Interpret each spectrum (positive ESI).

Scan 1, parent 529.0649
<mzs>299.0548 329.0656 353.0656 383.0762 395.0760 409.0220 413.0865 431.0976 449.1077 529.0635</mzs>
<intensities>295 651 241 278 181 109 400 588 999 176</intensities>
<ann>"C16H11O6+" "C17H13O7+" "C19H13O7+" "C20H15O8+" "" "C17H13O10S+" "" "C21H19O10+ (H2O4S lost)" "C21H21O11+ (SO3 lost)" "precursor"</ann>
ID: Likely formula C21H20O14S ([M+H]+, ion C21H21O14S+). Estimated probability 1.00. Eluted at 4.3 min.
Candidates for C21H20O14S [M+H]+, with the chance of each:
- O=c1cc(-c2ccc(O)c(O)c2)oc2cc(O)c(C3OC(COS(=O)(=O)O)C(O)C(O)C3O)c(O)c12 7%
- O=c1cc(-c2ccc(O)c(O)c2)oc2cc(O)c(C3OC(CO)C(O)C(O)C3OS(=O)(=O)O)c(O)c12 (in silico) 6%
- other 87%

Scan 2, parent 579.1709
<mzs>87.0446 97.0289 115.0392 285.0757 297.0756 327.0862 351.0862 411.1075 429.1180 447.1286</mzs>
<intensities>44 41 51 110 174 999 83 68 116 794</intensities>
<ann>"C4H7O2+" "C5H5O2+" "C5H7O3+" "C16H13O5+" "C17H13O5+" "C18H15O6+" "C20H15O6+" "C22H19O8+" "C22H21O9+" "C22H23O10+"</ann>
ID: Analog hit: a known compound | O=c1c(-c2ccc(O)cc2)coc2c(C3OC(CO)C(O)C(OC4OCC(O)C(O)C4O)C3O)c(O)cc(O)c12 | [M+H]+ | delta +14.0157 | +CH2. (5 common, 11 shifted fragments) That gives C27H30O14 ([M+H]+). Most simply one more CH2 (methylated form or homolog), position undetermined. The scaffold is a hypothesis. Eluted at 4.3 min.

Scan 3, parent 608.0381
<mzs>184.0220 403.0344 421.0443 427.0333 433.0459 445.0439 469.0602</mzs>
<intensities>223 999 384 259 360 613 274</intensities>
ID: Unassigned. Eluted at 4.3 min.

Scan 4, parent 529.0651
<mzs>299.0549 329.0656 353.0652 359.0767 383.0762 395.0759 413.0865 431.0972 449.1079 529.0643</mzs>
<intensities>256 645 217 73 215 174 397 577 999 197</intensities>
<ann>"C16H11O6+" "C17H13O7+" "C19H13O7+" "C18H15O8+" "C20H15O8+" "" "" "C21H19O10+ (H2O4S lost)" "C21H21O11+ (SO3 lost)" "precursor"</ann>
ID: Likely formula C21H20O14S ([M+H]+, ion C21H21O14S+). Estimated probability 1.00. Eluted at 4.3 min.
Candidates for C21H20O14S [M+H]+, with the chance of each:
- O=c1cc(-c2ccc(O)c(O)c2)oc2cc(O)c(C3OC(COS(=O)(=O)O)C(O)C(O)C3O)c(O)c12 7%
- O=c1cc(-c2ccc(O)c(O)c2)oc2cc(O)c(C3OC(CO)C(O)C(O)C3OS(=O)(=O)O)c(O)c12 (in silico) 6%
- other 87%

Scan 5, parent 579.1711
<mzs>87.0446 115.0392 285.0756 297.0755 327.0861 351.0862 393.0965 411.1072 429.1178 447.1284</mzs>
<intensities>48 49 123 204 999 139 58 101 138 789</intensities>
<ann>"C4H7O2+" "C5H7O3+" "C16H13O5+" "C17H13O5+" "C18H15O6+" "C20H15O6+" "" "C22H19O8+" "C22H21O9+" "C22H23O10+"</ann>
ID: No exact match. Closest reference: a known compound, O=c1c(-c2ccc(O)cc2)coc2c(C3OC(CO)C(O)C(OC4OCC(O)C(O)C4O)C3O)c(O)cc(O)c12 ([M+H]+ 565.1552), shifted by +14.0157 (+CH2). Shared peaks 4, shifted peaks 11. Likely C27H30O14, observed as [M+H]+. Suggests one more CH2 (methylated form or homolog). Treat the relationship as a lead only. Eluted at 4.3 min.

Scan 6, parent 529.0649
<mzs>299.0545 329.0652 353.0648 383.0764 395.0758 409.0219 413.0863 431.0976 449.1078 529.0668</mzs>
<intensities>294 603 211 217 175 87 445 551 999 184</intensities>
<ann>"C16H11O6+" "C17H13O7+" "C19H13O7+" "C20H15O8+" "" "C17H13O10S+" "" "C21H19O10+ (H2O4S lost)" "C21H21O11+ (SO3 lost)" "precursor"</ann>
ID: Likely formula C21H20O14S ([M+H]+, ion C21H21O14S+). Estimated probability 1.00. Eluted at 4.3 min.
Candidates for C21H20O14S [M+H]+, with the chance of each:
- O=c1cc(-c2ccc(O)c(O)c2)oc2cc(O)c(C3OC(COS(=O)(=O)O)C(O)C(O)C3O)c(O)c12 7%
- O=c1cc(-c2ccc(O)c(O)c2)oc2cc(O)c(C3OC(CO)C(O)C(O)C3OS(=O)(=O)O)c(O)c12 (in silico) 6%
- other 87%

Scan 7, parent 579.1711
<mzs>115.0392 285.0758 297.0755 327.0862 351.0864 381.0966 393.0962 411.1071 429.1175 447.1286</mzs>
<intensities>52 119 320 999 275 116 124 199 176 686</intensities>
<ann>"C5H7O3+" "C16H13O5+" "C17H13O5+" "C18H15O6+" "C20H15O6+" "C21H17O7+" "" "C22H19O8+" "C22H21O9+" "C22H23O10+"</ann>
ID: Likely formula C27H30O14 ([M+H]+, ion C27H31O14+). Estimated probability 0.98. Eluted at 4.3 min.

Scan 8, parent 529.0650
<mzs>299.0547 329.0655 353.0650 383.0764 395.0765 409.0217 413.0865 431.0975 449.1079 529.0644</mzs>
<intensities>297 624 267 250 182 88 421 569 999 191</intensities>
<ann>"C16H11O6+" "C17H13O7+" "C19H13O7+" "C20H15O8+" "" "C17H13O10S+" "" "C21H19O10+ (H2O4S lost)" "C21H21O11+ (SO3 lost)" "precursor"</ann>
ID: Likely formula C21H20O14S ([M+H]+, ion C21H21O14S+). Estimated probability 1.00. Eluted at 4.3 min.
Candidates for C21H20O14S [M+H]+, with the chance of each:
- O=c1cc(-c2ccc(O)c(O)c2)oc2cc(O)c(C3OC(COS(=O)(=O)O)C(O)C(O)C3O)c(O)c12 7%
- O=c1cc(-c2ccc(O)c(O)c2)oc2cc(O)c(C3OC(CO)C(O)C(O)C3OS(=O)(=O)O)c(O)c12 (in silico) 6%
- other 87%

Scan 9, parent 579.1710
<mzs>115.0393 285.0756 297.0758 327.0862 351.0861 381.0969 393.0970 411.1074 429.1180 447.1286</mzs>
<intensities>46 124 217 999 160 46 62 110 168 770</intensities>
<ann>"C5H7O3+" "C16H13O5+" "C17H13O5+" "C18H15O6+" "C20H15O6+" "C21H17O7+" "" "C22H19O8+" "C22H21O9+" "C22H23O10+"</ann>
ID: Level 3: related to the [M+H]+ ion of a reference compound, O=c1c(-c2ccc(O)cc2)coc2c(C3OC(CO)C(O)C(OC4OCC(O)C(O)C4O)C3O)c(O)cc(O)c12, with +CH2 (+14.0157 Da). (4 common, 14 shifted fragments) Likely C27H30O14, observed as [M+H]+. Most simply one more CH2 (methylated form or homolog), position undetermined. The scaffold is a hypothesis. Eluted at 4.3 min.

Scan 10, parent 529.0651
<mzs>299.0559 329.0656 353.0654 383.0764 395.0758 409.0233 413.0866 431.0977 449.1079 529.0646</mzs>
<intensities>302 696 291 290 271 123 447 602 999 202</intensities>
<ann>"C16H11O6+" "C17H13O7+" "C19H13O7+" "C20H15O8+" "" "C17H13O10S+" "" "C21H19O10+ (H2O4S lost)" "C21H21O11+ (SO3 lost)" "precursor"</ann>
ID: Likely formula C21H20O14S ([M+H]+, ion C21H21O14S+). Estimated probability 1.00. Eluted at 4.3 min.
Candidates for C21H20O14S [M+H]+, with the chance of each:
- O=c1cc(-c2ccc(O)c(O)c2)oc2cc(O)c(C3OC(COS(=O)(=O)O)C(O)C(O)C3O)c(O)c12 7%
- O=c1cc(-c2ccc(O)c(O)c2)oc2cc(O)c(C3OC(CO)C(O)C(O)C3OS(=O)(=O)O)c(O)c12 (in silico) 6%
- other 87%

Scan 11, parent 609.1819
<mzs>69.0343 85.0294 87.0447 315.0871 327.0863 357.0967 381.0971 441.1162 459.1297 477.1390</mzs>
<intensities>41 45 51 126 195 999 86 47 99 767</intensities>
<ann>"C4H5O+" "C4H5O2+" "C4H7O2+" "C17H15O6+" "C18H15O6+" "C19H17O7+" "C21H17O7+" "C23H21O9+" "C23H23O10+" "C23H25O11+"</ann>
ID: Likely formula C28H32O15 ([M+H]+, ion C28H33O15+). Estimated probability 0.94. Eluted at 4.4 min.

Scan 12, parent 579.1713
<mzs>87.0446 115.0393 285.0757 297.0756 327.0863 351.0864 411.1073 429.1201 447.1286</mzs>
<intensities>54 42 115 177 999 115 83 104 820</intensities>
<ann>"C4H7O2+" "C5H7O3+" "C16H13O5+" "C17H13O5+" "C18H15O6+" "C20H15O6+" "C22H19O8+" "C22H21O9+" "C22H23O10+"</ann>
ID: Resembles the [M+H]+ spectrum of a known compound (O=c1c(-c2ccc(O)cc2)coc2c(C3OC(CO)C(O)C(OC4OCC(O)C(O)C4O)C3O)c(O)cc(O)c12, m/z 565.1552); the precursor differs by +CH2. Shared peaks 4, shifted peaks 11. Likely C27H30O14, observed as [M+H]+. Likely change: one more CH2 (methylated form or homolog). The formula is firmer than the structure. Eluted at 4.4 min.

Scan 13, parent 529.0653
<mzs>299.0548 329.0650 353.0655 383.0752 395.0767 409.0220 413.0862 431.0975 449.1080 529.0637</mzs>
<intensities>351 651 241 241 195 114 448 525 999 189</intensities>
<ann>"C16H11O6+" "C17H13O7+" "C19H13O7+" "C20H15O8+" "" "C17H13O10S+" "" "C21H19O10+ (H2O4S lost)" "C21H21O11+ (SO3 lost)" "precursor"</ann>
ID: Likely formula C21H20O14S ([M+H]+, ion C21H21O14S+). Estimated probability 1.00. Eluted at 4.4 min.
Candidates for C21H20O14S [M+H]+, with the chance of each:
- O=c1cc(-c2ccc(O)c(O)c2)oc2cc(O)c(C3OC(COS(=O)(=O)O)C(O)C(O)C3O)c(O)c12 7%
- O=c1cc(-c2ccc(O)c(O)c2)oc2cc(O)c(C3OC(CO)C(O)C(O)C3OS(=O)(=O)O)c(O)c12 (in silico) 6%
- other 87%

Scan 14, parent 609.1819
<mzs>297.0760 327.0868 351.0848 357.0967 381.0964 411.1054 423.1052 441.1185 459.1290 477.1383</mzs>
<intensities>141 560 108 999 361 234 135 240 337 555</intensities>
<ann>"C17H13O5+" "C18H15O6+" "" "C19H17O7+" "C21H17O7+" "" "" "C23H21O9+" "C23H23O10+" "C23H25O11+"</ann>
ID: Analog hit: a known compound | O=c1c(-c2ccc(O)cc2)coc2c(C3OC(CO)C(O)C(OC4OCC(O)C(O)C4O)C3O)c(O)cc(O)c12 | [M+H]+ | delta +44.0262 | +C2H4O. (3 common, 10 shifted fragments) Formula C28H32O15, [M+H]+. The scaffold is a hypothesis. Eluted at 4.4 min.

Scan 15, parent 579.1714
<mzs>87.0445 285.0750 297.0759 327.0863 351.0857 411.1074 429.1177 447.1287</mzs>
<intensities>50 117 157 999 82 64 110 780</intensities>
<ann>"C4H7O2+" "C16H13O5+" "C17H13O5+" "C18H15O6+" "C20H15O6+" "C22H19O8+" "C22H21O9+" "C22H23O10+"</ann>
ID: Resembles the [M+H]+ spectrum of a known compound (O=c1c(-c2ccc(O)cc2)coc2c(C3OC(CO)C(O)C(OC4OCC(O)C(O)C4O)C3O)c(O)cc(O)c12, m/z 565.1552); the precursor differs by +CH2. 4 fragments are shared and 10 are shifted. Ion C27H31O14+, neutral C27H30O14. The formula is firmer than the structure. Eluted at 4.4 min.

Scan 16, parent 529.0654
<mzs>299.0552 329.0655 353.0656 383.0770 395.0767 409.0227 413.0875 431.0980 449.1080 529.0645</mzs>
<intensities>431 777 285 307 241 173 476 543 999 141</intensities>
<ann>"C16H11O6+" "C17H13O7+" "C19H13O7+" "C20H15O8+" "" "C17H13O10S+" "" "C21H19O10+ (H2O4S lost)" "C21H21O11+ (SO3 lost)" "precursor"</ann>
ID: Likely formula C21H20O14S ([M+H]+, ion C21H21O14S+). Estimated probability 1.00. Eluted at 4.4 min.
Candidates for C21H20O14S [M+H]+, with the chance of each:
- O=c1cc(-c2ccc(O)c(O)c2)oc2cc(O)c(C3OC(COS(=O)(=O)O)C(O)C(O)C3O)c(O)c12 7%
- O=c1cc(-c2ccc(O)c(O)c2)oc2cc(O)c(C3OC(CO)C(O)C(O)C3OS(=O)(=O)O)c(O)c12 (in silico) 6%
- other 87%

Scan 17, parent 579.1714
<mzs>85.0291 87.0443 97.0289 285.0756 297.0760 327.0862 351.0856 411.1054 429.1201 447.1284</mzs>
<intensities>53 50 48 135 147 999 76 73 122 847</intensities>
<ann>"C4H5O2+" "C4H7O2+" "C5H5O2+" "C16H13O5+" "C17H13O5+" "C18H15O6+" "C20H15O6+" "" "C22H21O9+" "C22H23O10+"</ann>
ID: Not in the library, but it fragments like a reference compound (O=c1c(-c2ccc(O)cc2)coc2c(C3OC(CO)C(O)C(OC4OCC(O)C(O)C4O)C3O)c(O)cc(O)c12) offset by +14.0157 = +CH2. 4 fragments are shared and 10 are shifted. So [M+H]+ of C27H30O14. Treat the relationship as a lead only. Eluted at 4.4 min.

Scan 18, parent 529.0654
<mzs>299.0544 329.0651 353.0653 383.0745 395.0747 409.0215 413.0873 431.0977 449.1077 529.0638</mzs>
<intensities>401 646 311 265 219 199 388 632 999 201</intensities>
<ann>"" "C17H13O7+" "C19H13O7+" "" "" "" "" "C21H19O10+ (H2O4S lost)" "C21H21O11+ (SO3 lost)" "precursor"</ann>
ID: Likely formula C21H20O14S ([M+H]+, ion C21H21O14S+). Estimated probability 0.99. Eluted at 4.4 min.
Candidates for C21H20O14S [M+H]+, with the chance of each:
- O=c1cc(-c2ccc(O)c(O)c2)oc2cc(O)c(C3OC(COS(=O)(=O)O)C(O)C(O)C3O)c(O)c12 7%
- O=c1cc(-c2ccc(O)c(O)c2)oc2cc(O)c(C3OC(CO)C(O)C(O)C3OS(=O)(=O)O)c(O)c12 (in silico) 6%
- other 87%

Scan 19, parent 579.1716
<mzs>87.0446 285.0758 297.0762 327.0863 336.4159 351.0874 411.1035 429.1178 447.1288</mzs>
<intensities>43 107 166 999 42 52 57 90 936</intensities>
<ann>"C4H7O2+" "C16H13O5+" "C17H13O5+" "C18H15O6+" "" "C20H15O6+" "" "C22H21O9+" "C22H23O10+"</ann>
ID: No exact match. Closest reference: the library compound, O=c1c(-c2ccc(O)cc2)coc2c(C3OC(CO)C(O)C(OC4OCC(O)C(O)C4O)C3O)c(O)cc(O)c12 ([M+H]+ 565.1552), shifted by +14.0157 (+CH2). 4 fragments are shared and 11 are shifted. Ion C27H31O14+, neutral C27H30O14. The link is tentative. Eluted at 4.4 min.

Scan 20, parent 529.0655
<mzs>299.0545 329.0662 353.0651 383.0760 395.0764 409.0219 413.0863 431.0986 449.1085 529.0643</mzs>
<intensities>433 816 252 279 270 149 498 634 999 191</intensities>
<ann>"C16H11O6+" "C17H13O7+" "C19H13O7+" "C20H15O8+" "" "C17H13O10S+" "" "C21H19O10+ (H2O4S lost)" "C21H21O11+ (SO3 lost)" "precursor"</ann>
ID: Likely formula C21H20O14S ([M+H]+, ion C21H21O14S+). Estimated probability 1.00. Eluted at 4.4 min.
Candidates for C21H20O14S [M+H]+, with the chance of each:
- O=c1cc(-c2ccc(O)c(O)c2)oc2cc(O)c(C3OC(COS(=O)(=O)O)C(O)C(O)C3O)c(O)c12 7%
- O=c1cc(-c2ccc(O)c(O)c2)oc2cc(O)c(C3OC(CO)C(O)C(O)C3OS(=O)(=O)O)c(O)c12 (in silico) 6%
- other 87%

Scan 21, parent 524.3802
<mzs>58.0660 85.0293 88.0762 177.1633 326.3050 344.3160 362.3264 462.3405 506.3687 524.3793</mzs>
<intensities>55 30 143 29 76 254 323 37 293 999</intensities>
<ann>"C3H8N+" "C4H5O2+" "C4H10NO+" "C13H21+" "C20H40NO2+" "C20H42NO3+" "C20H44NO4+" "" "C26H52NO8+ (H2O lost)" "precursor"</ann>
ID: Best ion formula, uncertain: C26H54NO9+. Estimated probability 0.50. Eluted at 4.4 min.

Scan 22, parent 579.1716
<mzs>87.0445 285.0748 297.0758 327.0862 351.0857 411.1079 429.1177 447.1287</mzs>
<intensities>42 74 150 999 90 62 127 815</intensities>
<ann>"C4H7O2+" "C16H13O5+" "C17H13O5+" "C18H15O6+" "C20H15O6+" "C22H19O8+" "C22H21O9+" "C22H23O10+"</ann>
ID: Likely formula C27H30O14 ([M+H]+, ion C27H31O14+). Estimated probability 0.97. Eluted at 4.4 min.

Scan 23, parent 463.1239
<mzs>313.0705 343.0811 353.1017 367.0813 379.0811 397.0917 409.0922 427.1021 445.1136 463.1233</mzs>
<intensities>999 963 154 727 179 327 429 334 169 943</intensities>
<ann>"C17H13O6+" "C18H15O7+" "C20H17O6+" "C20H15O7+ (C2H8O4 lost)" "C21H15O7+ (CH8O4 lost)" "C21H17O8+ (CH6O3 lost)" "C22H17O8+ (3 H2O lost)" "C22H19O9+ (2 H2O lost)" "C22H21O10+ (H2O lost)" "precursor"</ann>
ID: The ion is C22H23O11+. Likely class: Flavonoids. Estimated probability 1.00. Eluted at 4.5 min.

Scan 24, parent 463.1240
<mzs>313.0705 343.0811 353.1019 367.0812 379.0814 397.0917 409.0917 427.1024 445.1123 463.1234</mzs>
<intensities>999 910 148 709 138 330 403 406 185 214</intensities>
<ann>"C17H13O6+" "C18H15O7+" "C20H17O6+" "C20H15O7+ (C2H8O4 lost)" "C21H15O7+ (CH8O4 lost)" "C21H17O8+ (CH6O3 lost)" "C22H17O8+ (3 H2O lost)" "C22H19O9+ (2 H2O lost)" "C22H21O10+ (H2O lost)" "precursor"</ann>
ID: The ion is C22H23O11+. Likely class: Flavonoids. Estimated probability 1.00. Eluted at 4.5 min.

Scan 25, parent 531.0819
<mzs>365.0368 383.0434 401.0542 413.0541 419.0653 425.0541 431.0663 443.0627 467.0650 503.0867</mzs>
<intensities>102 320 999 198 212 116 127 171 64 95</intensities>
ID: Unassigned. Eluted at 4.5 min.

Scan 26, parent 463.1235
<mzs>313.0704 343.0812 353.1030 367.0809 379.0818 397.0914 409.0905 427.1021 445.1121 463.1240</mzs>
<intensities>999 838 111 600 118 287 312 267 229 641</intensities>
<ann>"C17H13O6+" "C18H15O7+" "C20H17O6+" "C20H15O7+ (C2H8O4 lost)" "C21H15O7+ (CH8O4 lost)" "C21H17O8+ (CH6O3 lost)" "C22H17O8+ (3 H2O lost)" "C22H19O9+ (2 H2O lost)" "C22H21O10+ (H2O lost)" "precursor"</ann>
ID: The ion is C22H23O11+. Likely class: Flavonoids. Estimated probability 1.00. Eluted at 4.5 min.

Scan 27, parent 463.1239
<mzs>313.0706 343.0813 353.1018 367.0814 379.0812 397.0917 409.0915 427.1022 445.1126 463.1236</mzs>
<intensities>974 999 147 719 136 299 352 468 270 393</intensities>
<ann>"C17H13O6+" "C18H15O7+" "C20H17O6+" "C20H15O7+ (C2H8O4 lost)" "C21H15O7+ (CH8O4 lost)" "C21H17O8+ (CH6O3 lost)" "C22H17O8+ (3 H2O lost)" "C22H19O9+ (2 H2O lost)" "C22H21O10+ (H2O lost)" "precursor"</ann>
ID: The ion is C22H23O11+. Likely class: Flavonoids. Estimated probability 1.00. Eluted at 4.6 min.

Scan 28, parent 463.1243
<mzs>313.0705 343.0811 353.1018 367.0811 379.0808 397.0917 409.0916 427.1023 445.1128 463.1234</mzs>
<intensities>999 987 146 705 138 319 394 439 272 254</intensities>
<ann>"C17H13O6+" "C18H15O7+" "C20H17O6+" "C20H15O7+ (C2H8O4 lost)" "C21H15O7+ (CH8O4 lost)" "C21H17O8+ (CH6O3 lost)" "C22H17O8+ (3 H2O lost)" "C22H19O9+ (2 H2O lost)" "C22H21O10+ (H2O lost)" "precursor"</ann>
ID: The ion is C22H23O11+. Likely class: Flavonoids. Estimated probability 1.00. Eluted at 4.6 min.

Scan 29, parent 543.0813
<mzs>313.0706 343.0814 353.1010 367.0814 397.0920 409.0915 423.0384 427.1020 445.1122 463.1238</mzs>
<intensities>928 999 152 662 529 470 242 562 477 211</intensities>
<ann>"C17H13O6+" "C18H15O7+" "C20H17O6+" "C20H15O7+" "C21H17O8+" "" "C18H15O10S+" "" "C22H21O10+ (H2O4S lost)" "C22H23O11+ (SO3 lost)"</ann>
ID: Likely formula C22H22O14S ([M+H]+, ion C22H23O14S+). Likely class: Flavonoids. Estimated probability 0.98. Eluted at 4.6 min.

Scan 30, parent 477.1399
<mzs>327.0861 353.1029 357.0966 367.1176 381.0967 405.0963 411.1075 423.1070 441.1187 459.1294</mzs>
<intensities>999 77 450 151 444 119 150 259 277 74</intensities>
<ann>"C18H15O6+" "C20H17O6+" "C19H17O7+" "C21H19O6+" "C21H17O7+ (C2H8O4 lost)" "C23H17O7+ (H8O4 lost)" "C22H19O8+ (CH6O3 lost)" "C23H19O8+ (3 H2O lost)" "C23H21O9+ (2 H2O lost)" "C23H23O10+ (H2O lost)"</ann>
ID: Likely formula C23H24O11 ([M+H]+, ion C23H25O11+). Likely class: Flavonoids. Estimated probability 1.00. Eluted at 4.6 min.

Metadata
Source: Maranta leuconeura
Instrument: Orbitrap Fusion
Material: leaf
Setting: botanical garden, adult live plants
Dataset: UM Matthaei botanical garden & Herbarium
Keywords: Plant peptides
